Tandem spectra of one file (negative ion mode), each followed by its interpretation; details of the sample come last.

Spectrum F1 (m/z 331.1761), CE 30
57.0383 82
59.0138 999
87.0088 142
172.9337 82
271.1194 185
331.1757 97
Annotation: Assigned ions: 271.1194 C13H19O6-, 87.0088 C3H3O3-, 59.0138 C2H3O2-. The ion is C16H27O7-. RT = 757 s

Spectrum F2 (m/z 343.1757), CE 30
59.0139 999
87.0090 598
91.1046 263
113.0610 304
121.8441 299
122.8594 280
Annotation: Fragments: 113.0610 C6H9O2-, 87.0090 C3H3O3-, 59.0139 C2H3O2-. The ion is C17H27O7-. RT = 758 s

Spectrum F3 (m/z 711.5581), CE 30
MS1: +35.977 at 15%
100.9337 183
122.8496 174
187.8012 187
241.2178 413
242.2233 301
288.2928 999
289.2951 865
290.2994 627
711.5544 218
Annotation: Unassigned. RT = 758 s

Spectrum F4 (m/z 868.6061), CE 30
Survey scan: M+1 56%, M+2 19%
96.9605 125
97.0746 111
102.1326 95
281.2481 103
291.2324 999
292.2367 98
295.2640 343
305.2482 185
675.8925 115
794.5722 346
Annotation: Main product ions: 794.5722 C45H81NO8P-, 305.2482 C20H33O2-, 295.2640 C19H35O2-, 291.2324 C19H31O2-, 281.2481 C18H33O2-. phosphatidylcholine; PC 19:1_19:3; C46H84NO8P; [M+CH3COO]-. RT = 758 s

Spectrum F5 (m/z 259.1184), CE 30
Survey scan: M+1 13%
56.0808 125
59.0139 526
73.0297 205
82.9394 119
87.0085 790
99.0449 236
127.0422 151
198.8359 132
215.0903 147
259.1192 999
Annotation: Main product ions: 99.0449 C5H7O2-, 87.0085 C3H3O3-, 73.0297 C3H5O2-, 59.0139 C2H3O2-. The ion is C12H19O6-. RT = 759 s

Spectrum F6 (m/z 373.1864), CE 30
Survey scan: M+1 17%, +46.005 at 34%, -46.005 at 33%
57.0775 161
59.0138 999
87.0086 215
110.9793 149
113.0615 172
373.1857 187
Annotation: Assigned ions: 113.0615 C6H9O2-, 87.0086 C3H3O3-, 59.0138 C2H3O2-. The ion is C18H29O8-. RT = 759 s

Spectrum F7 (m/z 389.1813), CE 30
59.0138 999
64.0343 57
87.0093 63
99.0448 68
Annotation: Main product ions: 99.0448 C5H7O2-, 87.0093 C3H3O3-, 59.0138 C2H3O2-. The ion is C18H29O9-. RT = 759 s

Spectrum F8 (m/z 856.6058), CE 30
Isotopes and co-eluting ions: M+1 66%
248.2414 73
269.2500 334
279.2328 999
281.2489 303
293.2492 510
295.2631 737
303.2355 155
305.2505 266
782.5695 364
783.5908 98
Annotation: Fragment formulas: 293.2492 C19H33O2-, 279.2328 C18H31O2-. Level 3: PC 37:3 | C45H84NO8P | [M+CH3COO]-. RT = 759 s

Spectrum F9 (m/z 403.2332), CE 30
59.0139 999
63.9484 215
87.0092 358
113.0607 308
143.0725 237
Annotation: Fragment formulas: 113.0607 C6H9O2-, 87.0092 C3H3O3-, 59.0139 C2H3O2-. The ion is C20H35O8-. RT = 759 s

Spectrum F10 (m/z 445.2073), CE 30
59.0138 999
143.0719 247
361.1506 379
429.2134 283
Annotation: Assigned ions: 361.1506 C16H25O9-, 143.0719 C7H11O3-, 59.0138 C2H3O2-. The ion is C21H33O10-. RT = 760 s

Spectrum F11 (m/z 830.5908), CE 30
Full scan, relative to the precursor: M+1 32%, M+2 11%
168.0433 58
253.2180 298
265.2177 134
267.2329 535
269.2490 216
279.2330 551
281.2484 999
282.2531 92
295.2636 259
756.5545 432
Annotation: Assigned ions: 756.5545 C42H79NO8P-, 281.2484 C18H33O2-, 279.2330 C18H31O2-, 267.2329 C17H31O2-. Lipid: PC 35:2 (C43H82NO8P, [M+CH3COO]-). RT = 760 s

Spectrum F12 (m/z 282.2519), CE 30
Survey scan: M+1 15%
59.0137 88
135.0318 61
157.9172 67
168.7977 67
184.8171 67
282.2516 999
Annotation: Unassigned. RT = 760 s

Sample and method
Source: Caenorhabditis elegans
MS platform: Thermo Orbitrap ID-X Tribrid
Material: whole worms (day 1 adults)
Medium: NGM plates with OP50, 51 mM NaCl
Genotype: osm-8(dr170) mutant
Time: day 1 adult
Method: negative mode lipidomics, C18
Run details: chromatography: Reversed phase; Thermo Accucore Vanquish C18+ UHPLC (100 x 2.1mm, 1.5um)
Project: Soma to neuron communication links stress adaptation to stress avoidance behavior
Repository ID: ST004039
